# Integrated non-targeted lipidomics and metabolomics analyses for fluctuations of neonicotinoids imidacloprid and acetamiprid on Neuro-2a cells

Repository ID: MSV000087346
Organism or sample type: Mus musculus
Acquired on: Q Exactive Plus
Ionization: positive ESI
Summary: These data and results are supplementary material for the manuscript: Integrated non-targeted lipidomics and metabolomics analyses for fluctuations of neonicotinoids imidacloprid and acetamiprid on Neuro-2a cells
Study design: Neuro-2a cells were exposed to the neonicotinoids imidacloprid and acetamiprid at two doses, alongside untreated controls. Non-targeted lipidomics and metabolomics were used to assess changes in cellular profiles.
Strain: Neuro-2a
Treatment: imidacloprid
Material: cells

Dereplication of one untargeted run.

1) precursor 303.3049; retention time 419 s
57.0707:8(C4H9+) 67.0551:16(C5H7+) 69.0707:11(C5H9+) 71.0864:8(C5H11+) 79.0550:8(C6H7+) 81.0706:45(C6H9+) 83.0862:18(C6H11+) 85.1020:6(C6H13+) 90.9774:3 93.0705:26(C7H9+) 95.0862:59(C7H11+) 96.0895:4 97.1018:19(C7H13+) 107.0861:36(C8H11+) 109.1017:40(C8H13+) 111.1174:8(C8H15+) 121.1016:83(C9H13+) 122.1050:6 123.1172:23 135.1171:100(C10H15+) 136.1205:8 137.1328:11(C10H17+) 149.1328:64(C11H17+) 150.1362:5 151.1485:6(C11H19+) 163.1484:31(C12H19+) 177.1641:16(C13H21+) 191.1796:9(C14H23+) 205.1954:7(C15H25+ (loss of C7H14)) 207.2112:4 219.2113:7(C16H27+ (loss of C6H12)) 221.2266:5(C16H29+ (loss of C6H10)) 233.2266:7(C17H29+ (loss of C5H10)) 247.2423:8(C18H31+ (loss of C4H8)) 261.2580:3 303.3051:89(precursor)
Call: The ion is C22H39+. Confidence 1.00.
Possible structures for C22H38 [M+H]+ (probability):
CCC=CCC=CCC=CCC=CCCCCCCCCC (in silico) (11%)
none of these (89%)

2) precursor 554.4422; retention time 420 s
62.0608:2 81.0706:7(C6H9+) 84.0814:3 89.0604:2 102.0919:16(C5H12NO+) 115.0394:7(C5H7O3+) 123.1172:35 124.1204:2 133.0500:2 283.2634:32(C18H35O2+) 284.2665:4 340.3214:100(C21H42NO2+) 341.3246:15 366.3367:4 554.4406:2(precursor)
Call: The ion is C32H60NO6+. Class: Fatty Acyls. Confidence 0.96.

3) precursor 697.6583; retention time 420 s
57.0708:11(C4H9+) 71.0863:11(C5H11+) 80.9485:24 81.0709:15(C6H9+) 82.9456:10 83.0862:12(C6H11+) 84.0815:12(C5H10N+) 85.1019:7(C6H13+) 87.0447:8(C4H7O2+) 89.0604:45 90.9774:24 95.0861:27(C7H11+) 97.1017:7(C7H13+) 98.1057:14 102.0919:4(C5H12NO+) 104.1079:4(C5H14NO+) 107.9674:11 109.1017:21(C8H13+) 111.0446:13(C6H7O2+) 115.0869:14(C5H11N2O+) 118.0501:18 119.0859:100(C9H11+) 121.1017:4(C9H13+) 123.1171:21 129.0550:12 133.0861:21 135.0809:15(C9H11O+) 202.1077:16 236.1499:12 239.2370:14(C16H31O+) 284.1855:4 329.2409:12 340.3210:11 360.3240:79(C22H43NNaO+) 361.3273:10 418.2820:7
Call: Lipid FA 22:1 amide (C22H43NO, [2M+Na]+); chains and positions are not fixed. This ion alone may not settle the call. Confidence 0.92.

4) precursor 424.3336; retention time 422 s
69.0707:7(C5H9+) 81.0706:19(C6H9+) 86.0971:9 90.9772:3 93.0704:4(C7H9+) 95.0861:12(C7H11+) 97.1018:3 107.0861:7(C8H11+) 109.1016:11(C8H13+) 119.0858:2 121.1015:8(C9H13+) 123.1171:6 133.1017:2 135.1170:6(C10H15+) 137.1327:4 147.1168:3 149.1327:5(C11H17+) 161.1331:3 163.1487:2 164.0835:24(C10H12O2+•) 165.0913:100(C10H13O2+) 166.0947:10 177.0912:3 179.1069:3 191.1069:4(C12H15O2+) 203.1070:19(C13H15O2+) 203.1796:3 204.1120:3 205.1224:18(C13H17O2+) 206.1265:2 217.1223:4 219.1383:2 220.1460:6 231.1385:2 395.3033:10 424.3323:3(precursor)
Call: The ion is best explained as C29H44O2+.

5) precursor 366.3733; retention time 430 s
57.0707:3 69.0707:3 71.0863:3 81.0706:4 83.0862:8(C6H11+) 85.1019:2 95.0861:5(C7H11+) 97.1017:6(C7H13+) 109.1015:4(C8H13+) 111.1173:3 121.1016:3 123.1173:3 135.1170:3 149.1326:2 197.0598:3 284.2950:100(C18H38NO+ (loss of C6H10)) 285.2982:16 366.3733:71(precursor)
Call: Ion C24H48NO+, likely [M+H]+ of C24H47NO; structure open. Confidence 0.92.
Possible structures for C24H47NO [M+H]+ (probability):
N-cyclohexyloctadecanamide, CCCCCCCCCCCCCCCCCC(=O)NC1CCCCC1 (49%)
none of these (51%)

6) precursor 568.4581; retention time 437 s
62.0609:3 81.0706:8(C6H9+) 84.0814:3 102.0918:16(C5H12NO+) 123.1172:43 124.1206:3 311.2947:31(C20H39O2+) 312.2984:4 328.3211:2 368.3526:100(C23H46NO2+) 369.3559:18 394.3687:5(C25H48NO2+) 568.4591:3(precursor)
Call: Ion C33H62NO6+, likely [M+H]+ of C33H61NO6; structure open. Class: Fatty Acyls. Confidence 0.97.
Possible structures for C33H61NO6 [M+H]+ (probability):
CCCCCCCCCCCCCCCCCC(=O)OCCN1C(C)(C)CC(OC(=O)CCC(=O)O)CC1(C)C (in silico) (22%)
none of these (78%)

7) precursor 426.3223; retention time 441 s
57.0708:14(C4H9+) 69.0707:2 71.0864:22(C5H11+) 80.9486:2 81.0706:8(C6H9+) 90.9773:2 95.0861:4 97.0655:2 97.1017:3 111.1173:3 121.1016:18(C9H13+) 123.1172:8 139.1120:48(C9H15O+) 140.1436:3 149.0964:5(C10H13O+) 157.1226:3 167.1066:3 184.1334:3 185.1174:5(C10H17O3+) 202.1077:15(C9H16NO4+) 203.1280:100(C10H19O4+) 311.2948:7(C20H39O2+) 326.2692:2 368.3527:7
Call: The ion is best explained as C24H44NO5+.

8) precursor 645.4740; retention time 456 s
71.0500:4(C4H7O+) 71.0863:4(C5H11+) 80.9485:4 81.0706:9(C6H9+) 89.0601:4 93.0703:5(C7H9+) 95.0861:8(C7H11+) 97.1017:4 99.0810:4(C6H11O+) 105.0705:4 107.0861:5(C8H11+) 109.0652:6(C7H9O+) 109.1016:6(C8H13+) 119.0858:4 121.1016:6(C9H13+) 123.1171:8 133.1015:4(C10H13+) 135.1174:4 137.0687:42 137.0963:26(C9H13O+) 151.1118:4 165.1276:19(C11H17O+) 202.1075:7 235.1694:12(C15H23O2+) 263.2008:100(C17H27O2+) 264.2043:12 281.2118:4(C17H29O3+) 291.2321:94(C19H31O2+) 292.2354:14 293.2122:4 309.2425:4 319.2268:5 337.2368:7 347.2575:5 365.2691:6(C22H37O4+) 421.2031:4
Call: Ion C39H65O7+, likely [M+H]+ of C39H64O7; structure open. Confidence 0.94.

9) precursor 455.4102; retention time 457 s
57.0708:20(C4H9+) 67.0551:3 69.0707:6(C5H9+) 71.0864:30(C5H11+) 80.9486:20 81.0706:12(C6H9+) 82.9456:4 83.0863:9(C6H11+) 85.1019:6(C6H13+) 90.9773:8 93.0706:4 95.0861:13(C7H11+) 96.9223:4 97.0652:5(C6H9O+) 97.1017:6(C7H13+) 101.0604:4 107.0861:4 107.9673:5 109.1018:10(C8H13+) 111.0809:5(C7H11O+) 111.1172:3 116.0711:4 117.0370:14 121.1016:5(C9H13+) 123.1173:8 129.0549:4 135.1171:7(C10H15+) 149.1327:43(C11H17+) 150.1361:4 159.1171:12(C12H15+) 167.1433:37(C11H19O+) 177.1276:8(C12H17O+) 195.1385:8(C12H19O2+) 202.1080:3 231.1593:100(C12H23O4+) 232.1627:9
Call: Ion C28H55O4+, likely [M+H]+ of C28H54O4; structure open. Class: Fatty Acyls. Confidence 0.98.
Possible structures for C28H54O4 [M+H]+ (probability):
bis(2-ethylhexyl) dodecanedioate, CCCCC(CC)COC(=O)CCCCCCCCCCC(=O)OCC(CC)CCCC (14%)
12-hexadecoxy-12-oxododecanoic acid, CCCCCCCCCCCCCCCCOC(=O)CCCCCCCCCCC(=O)O (7%)
none of these (79%)

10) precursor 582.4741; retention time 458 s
62.0608:2 81.0706:7(C6H9+) 84.0814:3 102.0918:14(C5H12NO+) 115.0394:6(C5H7O3+) 123.1171:35 133.0497:2 282.2786:3 311.2945:29 312.2977:4 328.3202:2 368.3525:100(C23H46NO2+) 369.3558:16 394.3686:5(C25H48NO2+) 582.4747:2(precursor)
Call: The ion is C34H64NO6+. Confidence 0.93.

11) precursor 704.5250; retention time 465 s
60.0817:3 70.0659:3 86.0970:5(C5H12N+) 116.0710:10(C5H10NO2+) 184.0736:100(C5H15NO4P+) 185.0772:4 366.3005:30(C22H40NO3+) 425.3743:5 510.4904:2
Call: [M+H]+ of PC 30:1, C38H74NO8P (rule-based lipid annotation). Only the total of carbons and double bonds is known.

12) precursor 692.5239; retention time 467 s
60.0816:4(C3H10N+) 70.0660:5(C4H8N+) 86.0970:5(C5H12N+) 116.0710:16(C5H10NO2+) 184.0736:100(C5H15NO4P+) 185.0771:4 237.2214:3 350.2690:3 352.2848:40(C21H38NO3+) 353.2882:8 411.3582:6
Call: PC 29:0, C37H74NO8P, [M+H]+; phosphatidylcholine by its class-specific fragments.

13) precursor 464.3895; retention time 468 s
57.0708:3 71.0863:4 81.0705:2 83.0863:3 85.1018:3 91.0549:100(C7H7+) 92.0582:5 95.0861:3 97.1017:3 106.0656:17(C7H8N+) 109.1016:3 120.0812:27(C8H10N+) 123.1172:3 181.1015:41(C14H13+) 182.1050:4 278.2841:2 296.2950:3 464.3893:46(precursor)
Call: Ion C32H50NO+, likely [M+H]+ of C32H49NO; structure open. Confidence 0.94.
Possible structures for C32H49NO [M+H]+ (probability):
N,N-dibenzyloctadecanamide, CCCCCCCCCCCCCCCCCC(=O)N(Cc1ccccc1)Cc1ccccc1 (47%)
N,N-dibenzyl-1-[(2R,3R)-3-pentadecyloxiran-2-yl]methanamine, CCCCCCCCCCCCCCCC1OC1CN(Cc1ccccc1)Cc1ccccc1 (3%)
none of these (50%)

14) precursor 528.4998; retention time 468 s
57.0708:19(C4H9+) 60.0453:14 67.0551:7(C5H7+) 69.0706:10(C5H9+) 71.0863:21(C5H11+) 80.9486:21 81.0706:20(C6H9+) 82.9455:8 83.0863:12(C6H11+) 85.1019:17(C6H13+) 89.0606:12 90.9774:11 95.0861:26(C7H11+) 97.1017:15(C7H13+) 109.1016:18(C8H13+) 111.1172:8(C8H15+) 121.1017:7(C9H13+) 123.1172:16 129.0549:12(C6H9O3+) 133.0864:7 135.1172:6(C10H15+) 147.0657:13(C6H11O4+) 244.2273:13(C14H30NO2+) 266.2845:42(C18H36N+) 270.2440:8(C16H32NO2+) 271.2461:10 283.2634:100(C18H35O2+) 284.2668:14 284.2955:43(C18H38NO+) 285.2991:7 311.2957:11(C20H39O2+) 366.2998:9 418.2520:10 474.3152:11 510.4901:29(C32H64NO3+ (loss of H2O)) 511.4933:10
Call: Ion formula probably C32H66NO4+. This ion alone may not settle the call. Confidence 0.54.

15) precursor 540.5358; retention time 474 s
57.0707:2 60.0600:3 71.0862:2 88.0763:5(C4H10NO+) 91.0582:3 102.0919:6(C5H12NO+) 123.1169:3 167.0559:4 168.0556:2 169.0520:3 256.2637:56(C16H34NO+) 257.2668:6 274.2746:3 283.2635:85(C18H35O2+) 284.2668:12 284.2949:100(C18H38NO+) 285.2982:15 299.0622:3 300.0628:5 301.0595:7 302.0595:4 302.3055:4(C18H40NO2+) 311.2946:40(C20H39O2+) 312.2974:6 540.5358:53(precursor)
Call: The ion is C34H70NO3+. Confidence 0.99.

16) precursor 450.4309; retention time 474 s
57.0708:4 69.0707:2 71.0863:5(C5H11+) 81.0706:4 82.9899:3 83.0862:3 84.0815:3 85.1019:4 95.0861:5(C7H11+) 97.1018:4 102.0919:16(C5H12NO+) 109.1016:4(C8H13+) 111.1174:2 123.1172:5 311.2948:22(C20H39O2+) 312.2979:4 358.3077:2 368.3527:100(C23H46NO2+ (loss of C6H10)) 369.3559:19
Call: The ion is C29H56NO2+. Confidence 0.97.

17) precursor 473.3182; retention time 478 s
57.0708:15(C4H9+) 80.9484:2 81.0706:3(C6H9+) 83.0863:1 89.0605:2 90.9772:2 91.0549:1 95.0860:3(C7H11+) 97.1018:1 98.1053:1 109.1016:3(C8H13+) 123.1171:2 133.1017:3(C10H13+) 144.1021:1 147.1170:20(C11H15+) 148.1205:1 149.1323:1 161.1324:3(C12H17+) 173.0365:22(C7H10O3P+) 174.0397:1 189.1639:4(C14H21+) 211.0886:4 229.0990:43(C11H18O3P+) 230.1023:3 236.1493:10 267.1511:18 268.1544:3 285.1613:4 305.1286:2 361.1913:2 385.2294:4 417.2556:10(C25H38O3P+ (loss of C4H8)) 418.2572:3 441.2924:7 456.3703:2 473.3186:100(precursor)
Call: Ion C29H46O3P+, likely [M+H]+ of C29H45O3P; structure open. Confidence 0.95.
Possible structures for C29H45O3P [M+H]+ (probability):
bis(2,4-ditert-butylphenyl) methyl phosphite, COP(Oc1ccc(C(C)(C)C)cc1C(C)(C)C)Oc1ccc(C(C)(C)C)cc1C(C)(C)C (30%)
bis(2-butan-2-yl-4-butylphenyl) methyl phosphite, CCCCc1ccc(OP(OC)Oc2ccc(CCCC)cc2C(C)CC)c(C(C)CC)c1 (8%)
CC(C)(C)c1ccc(OP(C)(=O)Oc2ccc(C(C)(C)C)cc2C(C)(C)C)c(C(C)(C)C)c1 (7%)
bis[4-tert-butyl-2-(2-methylpropyl)phenyl] methyl phosphite, COP(Oc1ccc(C(C)(C)C)cc1CC(C)C)Oc1ccc(C(C)(C)C)cc1CC(C)C (5%)
none of these (50%)

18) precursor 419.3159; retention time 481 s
57.0708:33(C4H9+) 69.0708:4(C5H9+) 71.0863:81(C5H11+) 72.0898:3 80.9485:12 81.0705:5(C6H9+) 83.0862:5(C6H11+) 85.1019:54(C6H13+) 89.0605:5 90.9772:27 95.0863:8(C7H11+) 96.9223:3 97.1019:3 98.1073:5 107.0498:5(C7H7O+) 107.0862:3 109.1016:6(C8H13+) 123.1175:6 144.1023:4 149.0236:100(C8H5O3+) 150.0272:6 167.0343:4(C8H7O4+) 171.1383:32(C10H19O2+) 220.9344:6 236.1494:48 237.1527:6 254.9626:8 268.9770:3 272.9747:4 274.9879:4 282.9051:3 374.3033:6 400.2702:13 401.2742:3
Call: Ion C26H43O4+, likely [M+H]+ of C26H42O4; structure open. Class: Benzene and substituted derivatives. Confidence 0.94.
Possible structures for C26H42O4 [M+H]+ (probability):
Maxacalcitol, C=C1C(=CC=C2CCCC3(C)C2CCC3C(C)OCCC(C)(C)O)CC(O)CC1O (38%)
Diisononyl phthalate, CC(C)CCCCCCOC(=O)c1ccccc1C(=O)OCCCCCCC(C)C (9%)
bis(4,5-dimethylheptyl) benzene-1,2-dicarboxylate, CCC(C)C(C)CCCOC(=O)c1ccccc1C(=O)OCCCC(C)C(C)CC (7%)
bis(4,5,5-trimethylhexyl) benzene-1,2-dicarboxylate, CC(CCCOC(=O)c1ccccc1C(=O)OCCCC(C)C(C)(C)C)C(C)(C)C (5%)
Octyl decyl phthalate, CCCCCCCCCCOC(=O)c1ccccc1C(=O)OCCCCCCCC (4%)
none of these (37%)
